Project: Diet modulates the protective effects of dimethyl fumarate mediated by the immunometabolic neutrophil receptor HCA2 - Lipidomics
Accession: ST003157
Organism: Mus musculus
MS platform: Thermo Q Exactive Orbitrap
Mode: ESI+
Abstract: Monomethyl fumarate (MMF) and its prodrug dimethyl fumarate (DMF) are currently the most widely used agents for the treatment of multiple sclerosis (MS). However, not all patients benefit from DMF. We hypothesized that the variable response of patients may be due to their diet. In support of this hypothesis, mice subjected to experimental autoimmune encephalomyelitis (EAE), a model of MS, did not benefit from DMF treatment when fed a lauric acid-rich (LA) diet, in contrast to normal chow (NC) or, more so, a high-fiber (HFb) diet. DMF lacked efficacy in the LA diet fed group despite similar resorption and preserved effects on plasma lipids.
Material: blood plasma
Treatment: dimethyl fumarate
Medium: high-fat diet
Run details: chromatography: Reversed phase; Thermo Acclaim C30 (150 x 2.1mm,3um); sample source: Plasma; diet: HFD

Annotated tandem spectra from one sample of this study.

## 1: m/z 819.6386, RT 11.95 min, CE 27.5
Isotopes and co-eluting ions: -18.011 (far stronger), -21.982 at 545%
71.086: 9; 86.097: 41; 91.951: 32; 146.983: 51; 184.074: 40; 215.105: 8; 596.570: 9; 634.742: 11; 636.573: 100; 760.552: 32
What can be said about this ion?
Lipid SM 41:3;O2 (C46H89N2O6P, [M+Na]+); chains and positions are not fixed. Another ion of the same compound would help confirm this.
Peak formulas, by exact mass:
71.086 C5H11+
86.097 C5H12N+
146.983 C2H5NaO4P+

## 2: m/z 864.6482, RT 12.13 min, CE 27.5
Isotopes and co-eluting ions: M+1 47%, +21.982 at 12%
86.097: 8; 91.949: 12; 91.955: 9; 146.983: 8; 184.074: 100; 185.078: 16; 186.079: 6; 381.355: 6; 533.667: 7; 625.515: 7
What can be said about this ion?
C50H91NO8P+; most likely C50H90NO8P as [M+H]+. No structure assigned. Likely class: Glycerophospholipids.
Peak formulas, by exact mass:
86.097 C5H12N+
184.074 C5H15NO4P+
381.355 C28H45+

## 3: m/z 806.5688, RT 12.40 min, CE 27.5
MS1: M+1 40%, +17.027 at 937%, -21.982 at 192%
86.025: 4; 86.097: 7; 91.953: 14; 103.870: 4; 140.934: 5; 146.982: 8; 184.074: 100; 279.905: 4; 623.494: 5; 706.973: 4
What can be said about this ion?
C46H81NO8P+; most likely C46H80NO8P as [M+H]+. No structure assigned. Likely class: Glycerophospholipids.
Peak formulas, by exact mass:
86.097 C5H12N+
184.074 C5H15NO4P+

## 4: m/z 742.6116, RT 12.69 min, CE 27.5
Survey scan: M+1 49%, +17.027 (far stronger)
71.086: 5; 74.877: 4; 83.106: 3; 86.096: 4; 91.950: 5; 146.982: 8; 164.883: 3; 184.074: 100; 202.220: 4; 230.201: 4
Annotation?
Unknown.

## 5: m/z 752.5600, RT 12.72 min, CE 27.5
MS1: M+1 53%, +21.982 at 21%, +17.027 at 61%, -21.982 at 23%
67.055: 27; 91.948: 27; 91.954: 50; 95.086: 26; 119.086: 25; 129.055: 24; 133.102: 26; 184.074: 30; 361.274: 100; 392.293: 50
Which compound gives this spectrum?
Ion formula C43H79NO7P+; adduct and structure open.
Peak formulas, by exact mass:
67.055 C5H7+
95.086 C7H11+
119.086 C9H11+
129.055 C6H9O3+
133.102 C10H13+
184.074 C5H15NO4P+
361.274 C23H37O3+

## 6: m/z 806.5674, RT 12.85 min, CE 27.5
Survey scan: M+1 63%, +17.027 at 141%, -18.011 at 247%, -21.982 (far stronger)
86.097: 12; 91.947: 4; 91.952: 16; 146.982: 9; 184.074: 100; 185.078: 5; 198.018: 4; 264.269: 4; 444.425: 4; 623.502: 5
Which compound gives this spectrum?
Lipid PC 38:6 (C46H80NO8P, [M+H]+); chains and positions are not fixed.
Peak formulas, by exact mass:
86.097 C5H12N+
184.074 C5H15NO4P+
264.269 C18H34N+

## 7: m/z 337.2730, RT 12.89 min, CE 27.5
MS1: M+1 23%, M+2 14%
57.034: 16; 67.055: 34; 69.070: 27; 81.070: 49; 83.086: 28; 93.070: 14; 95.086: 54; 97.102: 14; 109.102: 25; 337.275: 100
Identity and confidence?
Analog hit: MG 18:1 | [M+H-H2O]+ | delta -2.0157 | -H2. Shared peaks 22, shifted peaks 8. That gives C21H37O3+. Treat the relationship as a lead only.
Peak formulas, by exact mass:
57.034 C3H5O+
67.055 C5H7+
69.070 C5H9+
81.070 C6H9+
83.086 C6H11+
93.070 C7H9+
95.086 C7H11+
97.102 C7H13+
109.102 C8H13+
337.275 precursor

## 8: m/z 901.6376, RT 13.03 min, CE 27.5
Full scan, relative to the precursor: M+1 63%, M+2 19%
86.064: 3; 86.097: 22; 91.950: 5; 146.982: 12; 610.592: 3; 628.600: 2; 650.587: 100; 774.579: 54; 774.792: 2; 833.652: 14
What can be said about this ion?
Unknown.

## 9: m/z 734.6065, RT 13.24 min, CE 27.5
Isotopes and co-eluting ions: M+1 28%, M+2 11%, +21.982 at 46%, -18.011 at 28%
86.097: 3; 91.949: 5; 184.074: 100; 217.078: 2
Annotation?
C41H85NO7P+; most likely C41H84NO7P as [M+H]+. No structure assigned. Likely class: Glycerophospholipids.
Peak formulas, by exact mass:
184.074 C5H15NO4P+

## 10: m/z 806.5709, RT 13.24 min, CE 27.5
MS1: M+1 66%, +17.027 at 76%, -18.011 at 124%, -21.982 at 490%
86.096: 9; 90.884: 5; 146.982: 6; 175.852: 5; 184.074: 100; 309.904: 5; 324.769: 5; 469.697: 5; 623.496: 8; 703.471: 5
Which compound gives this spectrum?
Lipid PC 38:6 (C46H80NO8P, [M+H]+); chains and positions are not fixed.
Peak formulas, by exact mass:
86.096 C5H12N+
184.074 C5H15NO4P+
703.471 C41H68O7P+

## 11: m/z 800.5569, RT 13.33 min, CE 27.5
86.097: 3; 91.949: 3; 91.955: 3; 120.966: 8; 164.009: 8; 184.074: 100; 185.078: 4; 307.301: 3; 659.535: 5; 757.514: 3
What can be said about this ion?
Ion formula C45H80NNaO7P+; adduct and structure open. Likely class: Glycerophospholipids. Another ion of the same compound would help confirm this.
Peak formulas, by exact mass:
164.009 C2H8NNaO4P+

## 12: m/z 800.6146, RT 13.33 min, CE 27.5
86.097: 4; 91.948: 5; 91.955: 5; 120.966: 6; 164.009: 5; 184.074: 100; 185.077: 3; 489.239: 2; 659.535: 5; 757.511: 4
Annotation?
Tentative composition C45H87NO8P+.
Peak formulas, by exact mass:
184.074 C5H15NO4P+

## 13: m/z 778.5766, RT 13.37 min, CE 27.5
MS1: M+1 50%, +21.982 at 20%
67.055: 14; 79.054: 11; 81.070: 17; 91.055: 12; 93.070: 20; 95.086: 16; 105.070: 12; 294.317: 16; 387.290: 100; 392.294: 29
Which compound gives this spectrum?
C45H81NO7P+; most likely C45H80NO7P as [M+H]+. No structure assigned. Likely class: Glycerophospholipids.
Peak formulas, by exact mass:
67.055 C5H7+
79.054 C6H7+
81.070 C6H9+
91.055 C7H7+
93.070 C7H9+
95.086 C7H11+
105.070 C8H9+
294.317 C20H40N+
387.290 C25H39O3+

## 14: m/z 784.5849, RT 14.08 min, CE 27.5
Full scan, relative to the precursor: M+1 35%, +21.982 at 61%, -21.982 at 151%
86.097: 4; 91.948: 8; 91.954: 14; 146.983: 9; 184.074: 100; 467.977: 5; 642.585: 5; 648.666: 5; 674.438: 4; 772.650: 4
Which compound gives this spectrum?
C44H83NO8P+; most likely C44H82NO8P as [M+H]+. No structure assigned. Likely class: Glycerophospholipids.
Peak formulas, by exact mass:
86.097 C5H12N+
184.074 C5H15NO4P+
642.585 C42H76NO3+

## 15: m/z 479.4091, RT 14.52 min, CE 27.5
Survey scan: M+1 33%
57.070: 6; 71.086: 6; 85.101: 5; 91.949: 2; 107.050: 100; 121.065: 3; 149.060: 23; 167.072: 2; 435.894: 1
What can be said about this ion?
The ion is best explained as C30H55O4+.
Peak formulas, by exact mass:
57.070 C4H9+
71.086 C5H11+
85.101 C6H13+
107.050 C7H7O+
149.060 C9H9O2+

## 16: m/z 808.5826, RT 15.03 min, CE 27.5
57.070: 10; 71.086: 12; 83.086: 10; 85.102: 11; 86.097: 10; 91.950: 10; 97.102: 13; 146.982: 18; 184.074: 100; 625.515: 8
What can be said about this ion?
Lipid PC 38:5 (C46H82NO8P, [M+H]+); chains and positions are not fixed.
Peak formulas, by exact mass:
57.070 C4H9+
71.086 C5H11+
83.086 C6H11+
85.102 C6H13+
86.097 C5H12N+
97.102 C7H13+
184.074 C5H15NO4P+

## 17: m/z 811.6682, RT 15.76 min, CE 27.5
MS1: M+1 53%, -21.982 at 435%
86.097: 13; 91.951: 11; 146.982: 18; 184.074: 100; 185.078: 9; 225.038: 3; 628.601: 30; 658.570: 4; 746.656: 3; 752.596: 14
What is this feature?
Ion formula C45H93N2NaO6P+; adduct and structure open. Another ion of the same compound would help confirm this.
Peak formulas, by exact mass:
86.097 C5H12N+
146.982 C2H5NaO4P+
752.596 C42H84NNaO6P+ (loss of C3H9N)

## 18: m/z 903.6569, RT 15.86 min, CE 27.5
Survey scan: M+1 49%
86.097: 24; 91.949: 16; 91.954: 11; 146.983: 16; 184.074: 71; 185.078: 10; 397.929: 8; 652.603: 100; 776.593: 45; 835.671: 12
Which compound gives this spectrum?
Unassigned.

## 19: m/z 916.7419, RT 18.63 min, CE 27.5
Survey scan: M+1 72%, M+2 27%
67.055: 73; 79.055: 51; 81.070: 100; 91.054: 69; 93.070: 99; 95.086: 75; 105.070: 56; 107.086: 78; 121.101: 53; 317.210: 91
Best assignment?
[M+NH4]+ of TG 56:10, C59H94O6 (rule-based lipid annotation).
Peak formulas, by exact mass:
67.055 C5H7+
79.055 C6H7+
81.070 C6H9+
91.054 C7H7+
93.070 C7H9+
95.086 C7H11+
105.070 C8H9+
107.086 C8H11+
121.101 C9H13+
317.210 C20H29O3+

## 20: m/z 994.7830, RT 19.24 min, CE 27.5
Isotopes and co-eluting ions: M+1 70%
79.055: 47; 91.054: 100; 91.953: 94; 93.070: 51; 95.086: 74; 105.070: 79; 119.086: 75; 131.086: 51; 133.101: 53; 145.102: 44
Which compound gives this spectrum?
C65H104NO6+; most likely C65H100O6 as [M+NH4]+. No structure assigned. Likely class: Glycerolipids.
Peak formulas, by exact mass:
79.055 C6H7+
91.054 C7H7+
93.070 C7H9+
95.086 C7H11+
105.070 C8H9+
119.086 C9H11+
131.086 C10H11+
133.101 C10H13+
145.102 C11H13+

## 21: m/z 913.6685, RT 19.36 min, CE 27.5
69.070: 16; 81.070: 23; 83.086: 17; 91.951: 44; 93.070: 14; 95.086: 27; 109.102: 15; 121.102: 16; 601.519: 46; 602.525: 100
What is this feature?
Tentative composition C57H94KO6+.
Peak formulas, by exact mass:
69.070 C5H9+
81.070 C6H9+
83.086 C6H11+
93.070 C7H9+
95.086 C7H11+
109.102 C8H13+
121.102 C9H13+
601.519 C39H69O4+

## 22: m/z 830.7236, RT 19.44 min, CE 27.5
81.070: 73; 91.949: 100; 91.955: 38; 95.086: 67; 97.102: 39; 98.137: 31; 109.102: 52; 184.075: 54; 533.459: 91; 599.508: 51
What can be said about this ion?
Level 4: C52H96NO6+.
Peak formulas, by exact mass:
81.070 C6H9+
95.086 C7H11+
97.102 C7H13+
109.102 C8H13+
184.075 C9H12O4+•
533.459 C34H61O4+
599.508 C39H67O4+

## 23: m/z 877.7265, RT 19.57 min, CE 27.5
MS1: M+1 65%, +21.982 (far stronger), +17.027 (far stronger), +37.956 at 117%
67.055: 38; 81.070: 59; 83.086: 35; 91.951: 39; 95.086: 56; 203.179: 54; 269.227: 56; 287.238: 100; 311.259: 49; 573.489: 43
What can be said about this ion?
C57H97O6+; most likely C57H96O6 as [M+H]+. No structure assigned. Likely class: Glycerolipids.
Peak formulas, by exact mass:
67.055 C5H7+
81.070 C6H9+
83.086 C6H11+
95.086 C7H11+
203.179 C15H23+
269.227 C20H29+
287.238 C20H31O+
311.259 C19H35O3+
573.489 C37H65O4+

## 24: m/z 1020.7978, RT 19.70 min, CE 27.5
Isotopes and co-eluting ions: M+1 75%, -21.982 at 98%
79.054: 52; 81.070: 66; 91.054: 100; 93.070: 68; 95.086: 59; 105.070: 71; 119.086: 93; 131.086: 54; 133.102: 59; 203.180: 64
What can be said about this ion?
C67H106NO6+; most likely C67H102O6 as [M+NH4]+. No structure assigned. Likely class: Glycerolipids.
Peak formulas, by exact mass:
79.054 C6H7+
81.070 C6H9+
91.054 C7H7+
93.070 C7H9+
95.086 C7H11+
105.070 C8H9+
119.086 C9H11+
131.086 C10H11+
133.102 C10H13+
203.180 C15H23+

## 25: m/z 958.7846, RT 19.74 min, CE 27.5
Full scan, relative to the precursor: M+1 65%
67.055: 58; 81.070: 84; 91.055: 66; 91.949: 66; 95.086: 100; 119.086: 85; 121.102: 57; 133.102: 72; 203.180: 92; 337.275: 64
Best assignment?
Lipid: TG 59:10 (C62H100O6, [M+NH4]+).
Peak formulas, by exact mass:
67.055 C5H7+
81.070 C6H9+
91.055 C7H7+
95.086 C7H11+
119.086 C9H11+
121.102 C9H13+
133.102 C10H13+
203.180 C15H23+
337.275 C21H37O3+

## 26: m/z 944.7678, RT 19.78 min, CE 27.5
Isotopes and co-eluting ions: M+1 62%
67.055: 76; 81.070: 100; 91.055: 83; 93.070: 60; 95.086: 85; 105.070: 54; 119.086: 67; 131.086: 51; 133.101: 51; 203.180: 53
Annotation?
Tentative composition C61H102NO6+.
Peak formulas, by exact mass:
67.055 C5H7+
81.070 C6H9+
91.055 C7H7+
93.070 C7H9+
95.086 C7H11+
105.070 C8H9+
119.086 C9H11+
131.086 C10H11+
133.101 C10H13+
203.180 C15H23+

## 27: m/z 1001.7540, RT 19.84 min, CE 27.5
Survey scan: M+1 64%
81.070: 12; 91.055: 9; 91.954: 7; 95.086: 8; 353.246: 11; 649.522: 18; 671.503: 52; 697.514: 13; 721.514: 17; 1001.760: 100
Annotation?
Tentative composition C65H102NaO6+.
Peak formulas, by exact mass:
81.070 C6H9+
91.055 C7H7+
95.086 C7H11+
697.514 C45H70NaO4+
721.514 C47H70NaO4+
1001.760 precursor

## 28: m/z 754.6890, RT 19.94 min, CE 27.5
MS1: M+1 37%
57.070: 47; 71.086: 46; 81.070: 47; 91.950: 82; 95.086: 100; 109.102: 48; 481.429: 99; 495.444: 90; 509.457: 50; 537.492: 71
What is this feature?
Ion formula C46H92NO6+; adduct and structure open. Likely class: Glycerolipids.
Peak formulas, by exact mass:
57.070 C4H9+
71.086 C5H11+
81.070 C6H9+
95.086 C7H11+
109.102 C8H13+
481.429 C30H57O4+
495.444 C31H59O4+
509.457 C32H61O4+
537.492 C34H65O4+

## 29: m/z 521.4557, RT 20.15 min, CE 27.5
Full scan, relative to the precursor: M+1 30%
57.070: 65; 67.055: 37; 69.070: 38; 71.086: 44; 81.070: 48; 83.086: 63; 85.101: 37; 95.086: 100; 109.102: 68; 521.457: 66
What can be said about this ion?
Ion formula C33H61O4+; adduct and structure open. Likely class: Glycerolipids.
Peak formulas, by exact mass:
57.070 C4H9+
67.055 C5H7+
69.070 C5H9+
71.086 C5H11+
81.070 C6H9+
83.086 C6H11+
85.101 C6H13+
95.086 C7H11+
109.102 C8H13+
521.457 precursor

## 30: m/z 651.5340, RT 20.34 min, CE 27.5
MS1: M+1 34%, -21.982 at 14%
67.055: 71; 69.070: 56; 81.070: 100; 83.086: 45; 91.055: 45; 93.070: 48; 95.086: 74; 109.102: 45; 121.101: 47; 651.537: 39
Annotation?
Ion formula C43H71O4+; adduct and structure open.
Peak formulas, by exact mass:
67.055 C5H7+
69.070 C5H9+
81.070 C6H9+
83.086 C6H11+
91.055 C7H7+
93.070 C7H9+
95.086 C7H11+
109.102 C8H13+
121.101 C9H13+
651.537 precursor
